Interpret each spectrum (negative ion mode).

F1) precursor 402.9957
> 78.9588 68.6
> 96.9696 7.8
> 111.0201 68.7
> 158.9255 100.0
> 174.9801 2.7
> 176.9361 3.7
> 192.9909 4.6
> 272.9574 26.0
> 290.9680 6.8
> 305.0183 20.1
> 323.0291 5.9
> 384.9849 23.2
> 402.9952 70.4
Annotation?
Neutral formula C9H14N2O12P2 ([M-H]-); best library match Uridine 5'-diphosphate, SMILES O=c1ccn(C2OC(COP(=O)(O)OP(=O)(O)O)C(O)C2O)c(=O)[nH]1. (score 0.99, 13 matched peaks).
Peaks:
  78.9588 = O3P- metaphosphate
  96.9696 = H2O4P- dihydrogen phosphate
  111.0201 = C4H3N2O2- from *n1ccc(=O)[nH]c1=O
  174.9801 = C5H4O5P-
  192.9909 = C5H6O6P-
  272.9574 = C5H7O9P2- loss of C4H6N2O3
  290.9680 = C5H9O10P2- from *C1OC(COP(=O)(O)OP(=O)(O)O)C(O)C1O
  305.0183 = C9H10N2O8P- from *P(=O)(O)OCC1OC(n2ccc(=O)[nH]c2=O)C(O)C1O
  323.0291 = C9H12N2O9P- from *OP(=O)(O)OCC1OC(n2ccc(=O)[nH]c2=O)C(O)C1O
  384.9849 = C9H11N2O11P2- loss of H2O
  402.9952 = C9H13N2O12P2- (precursor)

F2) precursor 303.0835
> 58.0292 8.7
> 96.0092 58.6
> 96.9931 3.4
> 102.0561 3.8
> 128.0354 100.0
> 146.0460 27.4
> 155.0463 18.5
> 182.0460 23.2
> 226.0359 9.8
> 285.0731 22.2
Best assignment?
[M-H]-, C11H16N2O8, CC(=O)NC(CC(=O)O)C(=O)NC(CCC(=O)O)C(=O)O, spaglumic acid [level 2].
Peaks:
  58.0292 = C2H4NO-
  96.0092 = C4H2NO2-
  96.9931 = C4HO3-
  102.0561 = C4H8NO2-
  128.0354 = C5H6NO3- from *C(CC(=O)O)NC(C)=O
  146.0460 = C5H8NO4- from *NC(CCC(=O)O)C(=O)O
  155.0463 = C6H7N2O3- loss of C5H8O5
  182.0460 = C8H8NO4- loss of C3H7NO4
  226.0359 = C9H8NO6- loss of C2H7NO2
  285.0731 = C11H13N2O7- loss of H2O

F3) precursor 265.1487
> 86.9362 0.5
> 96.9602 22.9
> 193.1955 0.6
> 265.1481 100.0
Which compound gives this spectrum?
Ion C12H25O4S-, likely [M-H]- of C12H26O4S; structure open. Estimated probability 0.92.
Structure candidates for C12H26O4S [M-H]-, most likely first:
  Dodecyl sulfate, CCCCCCCCCCCCOS(=O)(=O)O, p=0.30
  dodecan-5-yl hydrogen sulfate, CCCCCCCC(CCCC)OS(=O)(=O)O, p=0.04
  dodecan-4-yl hydrogen sulfate, CCCCCCCCC(CCC)OS(=O)(=O)O, p=0.03
  2-butyloctyl hydrogen sulfate, CCCCCCC(CCCC)COS(=O)(=O)O, p=0.03
  dodecan-6-yl hydrogen sulfate, CCCCCCC(CCCCC)OS(=O)(=O)O, p=0.03
  something else, p=0.57
Peaks:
  96.9602 = HO4S- loss of C12H24
  265.1481 = C12H25O4S- (precursor)

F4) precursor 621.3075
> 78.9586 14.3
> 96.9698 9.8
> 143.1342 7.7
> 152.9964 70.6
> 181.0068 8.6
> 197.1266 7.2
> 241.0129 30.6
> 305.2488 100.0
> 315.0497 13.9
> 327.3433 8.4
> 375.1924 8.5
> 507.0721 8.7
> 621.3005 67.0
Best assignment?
lysophosphatidylinositol; LPI 20:3; C29H51O12P; [M-H]-.
Peaks:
  78.9586 = O3P-
  96.9698 = H2O4P-
  152.9964 = C3H6O5P-
  181.0068 = C8H6O3P-
  241.0129 = C6H10O8P-
  305.2488 = C20H33O2-
  315.0497 = C9H16O10P-
  621.3005 = C29H50O12P- (precursor)

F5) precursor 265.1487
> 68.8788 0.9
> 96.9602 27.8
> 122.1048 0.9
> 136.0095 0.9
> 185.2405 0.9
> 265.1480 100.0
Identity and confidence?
Ion C12H25O4S-, likely [M-H]- of C12H26O4S; structure open. Likely class: Organic sulfuric acids and derivatives. Estimated probability 0.92.
Structure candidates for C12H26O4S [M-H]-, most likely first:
  Dodecyl sulfate, CCCCCCCCCCCCOS(=O)(=O)O, p=0.30
  dodecan-5-yl hydrogen sulfate, CCCCCCCC(CCCC)OS(=O)(=O)O, p=0.04
  dodecan-4-yl hydrogen sulfate, CCCCCCCCC(CCC)OS(=O)(=O)O, p=0.04
  something else, p=0.62
Peaks:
  96.9602 = HO4S- loss of C12H24
  265.1480 = C12H25O4S- (precursor)

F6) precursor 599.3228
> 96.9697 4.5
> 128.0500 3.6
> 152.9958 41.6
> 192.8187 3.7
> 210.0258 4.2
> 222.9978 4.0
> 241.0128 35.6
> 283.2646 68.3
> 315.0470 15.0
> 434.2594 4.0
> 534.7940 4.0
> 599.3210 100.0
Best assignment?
Lipid: LPI 18:0 (C27H53O12P, [M-H]-).
Peaks:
  96.9697 = H2O4P-
  152.9958 = C3H6O5P-
  241.0128 = C6H10O8P-
  283.2646 = C18H35O2-
  599.3210 = C27H52O12P- (precursor)

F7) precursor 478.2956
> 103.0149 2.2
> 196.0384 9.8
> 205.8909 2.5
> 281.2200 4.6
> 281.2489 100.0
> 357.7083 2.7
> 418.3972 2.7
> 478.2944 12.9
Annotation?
Level 3: LPE 18:1 | C23H46NO7P | [M-H]-.
Peaks:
  196.0384 = C5H11NO5P-
  281.2489 = C18H33O2- loss of C5H12NO5P
  478.2944 = C23H45NO7P- (precursor)

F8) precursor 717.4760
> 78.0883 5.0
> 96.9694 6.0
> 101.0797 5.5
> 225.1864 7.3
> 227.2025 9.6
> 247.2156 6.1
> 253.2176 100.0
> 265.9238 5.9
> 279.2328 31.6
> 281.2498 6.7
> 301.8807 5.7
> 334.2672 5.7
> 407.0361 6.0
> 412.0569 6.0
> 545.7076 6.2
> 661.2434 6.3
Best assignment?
Ion C38H70O10P-, likely [M-H]- of C38H71O10P; structure open. Estimated probability 0.94.
Peaks:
  96.9694 = H2O4P-
  225.1864 = C14H25O2-
  227.2025 = C14H27O2-
  253.2176 = C16H29O2-
  279.2328 = C18H31O2-
  281.2498 = C18H33O2-

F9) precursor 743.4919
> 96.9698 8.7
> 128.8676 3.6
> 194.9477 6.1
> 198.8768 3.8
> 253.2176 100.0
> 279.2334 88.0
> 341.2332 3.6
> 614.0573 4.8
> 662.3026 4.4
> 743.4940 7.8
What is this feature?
Best ion formula, uncertain: C40H72O10P-.
Peaks:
  96.9698 = H2O4P-
  253.2176 = C16H29O2-
  279.2334 = C18H31O2-
  743.4940 = C40H72O10P- (precursor)

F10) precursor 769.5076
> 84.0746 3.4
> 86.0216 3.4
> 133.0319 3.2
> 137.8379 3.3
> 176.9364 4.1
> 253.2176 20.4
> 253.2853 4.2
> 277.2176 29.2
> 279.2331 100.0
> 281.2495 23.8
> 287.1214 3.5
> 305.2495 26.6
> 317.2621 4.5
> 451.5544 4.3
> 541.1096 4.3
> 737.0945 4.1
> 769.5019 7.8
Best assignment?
Ion C42H74O10P-, likely [M-H]- of C42H75O10P; structure open. Estimated probability 0.98.
Peaks:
  253.2176 = C16H29O2-
  277.2176 = C18H29O2-
  279.2331 = C18H31O2-
  281.2495 = C18H33O2-
  305.2495 = C20H33O2-
  769.5019 = C42H74O10P- (precursor)

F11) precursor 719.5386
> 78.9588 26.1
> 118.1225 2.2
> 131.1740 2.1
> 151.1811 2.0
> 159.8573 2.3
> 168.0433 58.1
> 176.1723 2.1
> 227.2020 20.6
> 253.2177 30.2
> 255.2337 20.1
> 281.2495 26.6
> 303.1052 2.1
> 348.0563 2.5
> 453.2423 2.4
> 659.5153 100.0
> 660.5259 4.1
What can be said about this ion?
Fragments are those of a sphingomyelin. Mass fits SM 32:1;O2, C37H75N2O6P, as [M+HCOO]-.
Peaks:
  78.9588 = O3P-
  168.0433 = C4H11NO4P-
  227.2020 = C14H27O2-
  253.2177 = C16H29O2-
  255.2337 = C16H31O2-
  281.2495 = C18H33O2-
  659.5153 = C36H72N2O6P- loss of C2H4O2

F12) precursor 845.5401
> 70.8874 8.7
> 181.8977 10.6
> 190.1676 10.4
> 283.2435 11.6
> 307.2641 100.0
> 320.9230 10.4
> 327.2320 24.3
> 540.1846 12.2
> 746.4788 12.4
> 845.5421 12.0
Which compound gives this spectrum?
Ion C48H78O10P-, likely [M-H]- of C48H79O10P; structure open. Estimated probability 0.95.
Peaks:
  283.2435 = C21H31-
  307.2641 = C20H35O2-
  327.2320 = C15H36O5P-
  845.5421 = C48H78O10P- (precursor)

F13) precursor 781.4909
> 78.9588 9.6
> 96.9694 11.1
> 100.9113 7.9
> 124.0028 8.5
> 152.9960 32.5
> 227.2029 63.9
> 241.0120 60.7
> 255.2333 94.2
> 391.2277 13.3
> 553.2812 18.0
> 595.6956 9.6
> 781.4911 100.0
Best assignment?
Head-group and chain ions give phosphatidylinositol: PI 14:0_16:0, C39H75O13P, [M-H]-.
Peaks:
  78.9588 = O3P-
  96.9694 = H2O4P-
  152.9960 = C3H6O5P-
  227.2029 = C14H27O2-
  241.0120 = C6H10O8P-
  255.2333 = C16H31O2-
  553.2812 = C25H46O11P-
  781.4911 = C39H74O13P- (precursor)

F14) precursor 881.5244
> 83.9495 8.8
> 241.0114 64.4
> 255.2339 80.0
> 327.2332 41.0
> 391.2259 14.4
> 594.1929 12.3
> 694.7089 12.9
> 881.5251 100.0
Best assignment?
PI 16:0_22:6, C47H79O13P, [M-H]-; phosphatidylinositol by its class-specific fragments.
Peaks:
  241.0114 = C6H10O8P-
  255.2339 = C16H31O2-
  327.2332 = C22H31O2-
  391.2259 = C19H36O6P-
  881.5251 = C47H78O13P- (precursor)

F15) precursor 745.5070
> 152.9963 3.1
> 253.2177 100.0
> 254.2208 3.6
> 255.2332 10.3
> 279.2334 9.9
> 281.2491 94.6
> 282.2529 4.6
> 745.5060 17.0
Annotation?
Level 3: PG 16:1_18:1 | C40H75O10P | [M-H]-.
Peaks:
  253.2177 = C16H29O2-
  255.2332 = C16H31O2-
  279.2334 = C18H31O2-
  281.2491 = C18H33O2-
  745.5060 = C40H74O10P- (precursor)

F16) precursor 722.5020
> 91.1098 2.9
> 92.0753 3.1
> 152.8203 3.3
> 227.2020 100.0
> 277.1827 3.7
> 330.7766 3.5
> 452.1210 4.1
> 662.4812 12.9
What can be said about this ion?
PC 14:0_14:0, C36H72NO8P, [M+HCOO]-; phosphatidylcholine by its class-specific fragments. The spectrum gives chain length, not branching or attachment site.
Peaks:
  227.2020 = C14H27O2-

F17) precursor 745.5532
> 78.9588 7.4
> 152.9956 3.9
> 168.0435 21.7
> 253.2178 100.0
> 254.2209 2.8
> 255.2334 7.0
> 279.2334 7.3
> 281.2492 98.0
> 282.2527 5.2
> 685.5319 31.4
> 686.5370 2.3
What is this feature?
Level 3: SM 34:2;O2 | C39H77N2O6P | [M+HCOO]-.
Peaks:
  78.9588 = O3P-
  168.0435 = C4H11NO4P-
  253.2178 = C16H29O2-
  255.2334 = C16H31O2-
  279.2334 = C18H31O2-
  281.2492 = C18H33O2-
  685.5319 = C38H74N2O6P- loss of C2H4O2

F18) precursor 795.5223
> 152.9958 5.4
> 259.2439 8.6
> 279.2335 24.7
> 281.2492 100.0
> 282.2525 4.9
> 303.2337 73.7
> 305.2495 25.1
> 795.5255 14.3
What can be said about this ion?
phosphatidylglycerol (or its isomer BMP); PG 38:5; C44H77O10P; [M-H]-.
Peaks:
  152.9958 = C3H6O5P-
  259.2439 = C19H31-
  279.2335 = C18H31O2-
  281.2492 = C18H33O2-
  303.2337 = C20H31O2-
  305.2495 = C20H33O2-
  795.5255 = C44H76O10P- (precursor)

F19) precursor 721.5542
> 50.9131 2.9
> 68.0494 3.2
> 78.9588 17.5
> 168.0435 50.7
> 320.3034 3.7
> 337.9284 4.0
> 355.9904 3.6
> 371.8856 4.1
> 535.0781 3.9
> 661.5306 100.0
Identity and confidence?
SM 32:0;O2, C37H77N2O6P, [M+HCOO]-; sphingomyelin by its class-specific fragments.
Peaks:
  78.9588 = O3P-
  168.0435 = C4H11NO4P-
  661.5306 = C36H74N2O6P- loss of C2H4O2

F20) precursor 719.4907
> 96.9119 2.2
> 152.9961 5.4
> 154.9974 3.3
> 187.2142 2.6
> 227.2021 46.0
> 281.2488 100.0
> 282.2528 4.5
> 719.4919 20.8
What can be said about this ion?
phosphatidylglycerol (or its isomer BMP); PG 14:0_18:1; C38H73O10P; [M-H]-. Double-bond positions are not determined.
Peaks:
  152.9961 = C3H6O5P-
  227.2021 = C14H27O2-
  281.2488 = C18H33O2-
  719.4919 = C38H72O10P- (precursor)

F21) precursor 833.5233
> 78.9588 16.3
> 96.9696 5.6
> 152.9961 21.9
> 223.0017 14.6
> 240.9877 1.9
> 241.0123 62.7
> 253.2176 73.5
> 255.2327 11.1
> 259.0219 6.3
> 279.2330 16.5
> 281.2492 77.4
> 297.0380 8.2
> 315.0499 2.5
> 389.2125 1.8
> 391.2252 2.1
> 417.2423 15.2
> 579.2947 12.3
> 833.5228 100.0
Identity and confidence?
Level 3: PI 16:1_18:1 | C43H79O13P | [M-H]-. Double-bond positions are not determined.
Peaks:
  78.9588 = O3P-
  96.9696 = H2O4P-
  152.9961 = C3H6O5P-
  223.0017 = C6H8O7P-
  241.0123 = C6H10O8P-
  253.2176 = C16H29O2-
  255.2327 = C16H31O2-
  259.0219 = C6H12O9P-
  279.2330 = C18H31O2-
  281.2492 = C18H33O2-
  297.0380 = C9H14O9P-
  417.2423 = C21H38O6P-
  579.2947 = C27H48O11P-
  833.5228 = C43H78O13P- (precursor)

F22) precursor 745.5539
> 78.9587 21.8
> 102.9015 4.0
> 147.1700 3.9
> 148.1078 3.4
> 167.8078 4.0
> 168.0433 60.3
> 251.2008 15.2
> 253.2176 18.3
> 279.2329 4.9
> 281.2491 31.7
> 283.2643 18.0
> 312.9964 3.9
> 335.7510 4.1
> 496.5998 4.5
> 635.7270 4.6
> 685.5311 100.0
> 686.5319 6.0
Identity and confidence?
Fragments are those of a sphingomyelin. Mass fits SM 34:2;O2, C39H77N2O6P, as [M+HCOO]-.
Peaks:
  78.9587 = O3P-
  168.0433 = C4H11NO4P-
  253.2176 = C16H29O2-
  279.2329 = C18H31O2-
  281.2491 = C18H33O2-
  283.2643 = C18H35O2-
  685.5311 = C38H74N2O6P- loss of C2H4O2

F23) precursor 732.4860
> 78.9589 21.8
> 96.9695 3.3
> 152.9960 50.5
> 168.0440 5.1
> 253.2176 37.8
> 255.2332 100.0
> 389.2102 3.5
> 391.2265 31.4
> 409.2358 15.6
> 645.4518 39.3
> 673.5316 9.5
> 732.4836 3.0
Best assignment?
Fragments are those of a phosphatidylserine. Mass fits PS 16:0_16:1, C38H72NO10P, as [M-H]-.
Peaks:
  78.9589 = O3P-
  152.9960 = C3H6O5P-
  168.0440 = C4H11NO4P-
  253.2176 = C16H29O2-
  255.2332 = C16H31O2-
  391.2265 = C19H36O6P-
  409.2358 = C19H38O7P-
  645.4518 = C35H66O8P- loss of C3H5NO2
  732.4836 = C38H71NO10P- (precursor)

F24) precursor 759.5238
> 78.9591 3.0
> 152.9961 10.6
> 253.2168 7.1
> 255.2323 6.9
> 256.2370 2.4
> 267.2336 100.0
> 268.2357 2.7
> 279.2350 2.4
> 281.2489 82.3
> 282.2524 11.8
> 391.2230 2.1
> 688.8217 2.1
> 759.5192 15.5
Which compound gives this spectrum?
Head-group and chain ions give phosphatidylglycerol (or its isomer BMP): PG 17:1_18:1, C41H77O10P, [M-H]-. Chain lengths come from the fragments; sn-positions and double-bond positions are open.
Peaks:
  152.9961 = C3H6O5P-
  253.2168 = C16H29O2-
  255.2323 = C16H31O2-
  267.2336 = C17H31O2-
  281.2489 = C18H33O2-
  759.5192 = C41H76O10P- (precursor)

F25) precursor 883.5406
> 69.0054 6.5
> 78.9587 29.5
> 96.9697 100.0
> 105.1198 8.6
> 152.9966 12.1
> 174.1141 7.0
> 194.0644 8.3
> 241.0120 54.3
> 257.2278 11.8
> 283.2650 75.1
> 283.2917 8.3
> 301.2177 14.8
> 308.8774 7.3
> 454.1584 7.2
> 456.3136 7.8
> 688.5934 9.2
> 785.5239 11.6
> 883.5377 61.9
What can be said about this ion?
phosphatidylinositol; PI 18:0_20:5; C47H81O13P; [M-H]-.
Peaks:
  78.9587 = O3P-
  96.9697 = H2O4P-
  152.9966 = C3H6O5P-
  241.0120 = C6H10O8P-
  257.2278 = C19H29-
  283.2650 = C18H35O2-
  301.2177 = C20H29O2-
  785.5239 = C46H73O10- loss of CH7O3P
  883.5377 = C47H80O13P- (precursor)

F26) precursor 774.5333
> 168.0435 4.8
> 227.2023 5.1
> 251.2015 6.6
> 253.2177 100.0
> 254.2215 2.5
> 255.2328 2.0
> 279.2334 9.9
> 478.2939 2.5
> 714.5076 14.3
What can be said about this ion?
[M+HCOO]- of PC 16:1_16:1, C40H76NO8P (rule-based lipid annotation).
Peaks:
  168.0435 = C4H11NO4P-
  227.2023 = C14H27O2-
  251.2015 = C16H27O2-
  253.2177 = C16H29O2-
  279.2334 = C18H31O2-
  714.5076 = C39H73NO8P- loss of C2H4O2

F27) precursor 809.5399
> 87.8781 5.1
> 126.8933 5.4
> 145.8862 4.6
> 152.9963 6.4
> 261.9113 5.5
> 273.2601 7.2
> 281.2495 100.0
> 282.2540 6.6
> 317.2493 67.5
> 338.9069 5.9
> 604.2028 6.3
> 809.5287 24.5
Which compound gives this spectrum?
[M-H]- of PG 18:1_21:4, C45H79O10P (rule-based lipid annotation). Chain lengths come from the fragments; sn-positions and double-bond positions are open.
Peaks:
  152.9963 = C3H6O5P-
  273.2601 = C20H33-
  281.2495 = C18H33O2-
  317.2493 = C21H33O2-
  809.5287 = C45H78O10P- (precursor)

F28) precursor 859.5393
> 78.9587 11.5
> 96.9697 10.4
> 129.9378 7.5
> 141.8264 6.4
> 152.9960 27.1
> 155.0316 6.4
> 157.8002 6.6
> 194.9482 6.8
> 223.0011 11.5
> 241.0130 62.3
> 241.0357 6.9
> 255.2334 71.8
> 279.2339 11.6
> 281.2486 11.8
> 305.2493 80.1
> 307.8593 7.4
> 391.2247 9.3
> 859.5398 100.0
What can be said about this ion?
PI 16:0_20:3, C45H81O13P, [M-H]-; phosphatidylinositol by its class-specific fragments.
Peaks:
  78.9587 = O3P-
  96.9697 = H2O4P-
  152.9960 = C3H6O5P-
  223.0011 = C6H8O7P-
  241.0130 = C6H10O8P-
  241.0357 = C10H9O7-
  255.2334 = C16H31O2-
  279.2339 = C18H31O2-
  281.2486 = C18H33O2-
  305.2493 = C20H33O2-
  391.2247 = C19H36O6P-
  859.5398 = C45H80O13P- (precursor)

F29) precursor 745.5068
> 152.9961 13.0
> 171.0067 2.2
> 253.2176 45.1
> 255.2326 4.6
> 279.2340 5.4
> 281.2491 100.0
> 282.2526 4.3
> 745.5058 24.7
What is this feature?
Fragments are those of a phosphatidylglycerol (or its isomer BMP). Mass fits PG 16:1_18:1, C40H75O10P, as [M-H]-.
Peaks:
  152.9961 = C3H6O5P-
  253.2176 = C16H29O2-
  255.2326 = C16H31O2-
  279.2340 = C18H31O2-
  281.2491 = C18H33O2-
  745.5058 = C40H74O10P- (precursor)

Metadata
Species: Homo sapiens
Instrument: Thermo Q Exactive Orbitrap
This injection: material: LNCaP AI cells; extract: butanol-methanol (1:1); strain: LNCaP AI; method: negative polarity, reversed-phase C18; chromatography: Reversed phase; Acquity CSH C18 (100 x 2.1mm, 1.7um)
Project: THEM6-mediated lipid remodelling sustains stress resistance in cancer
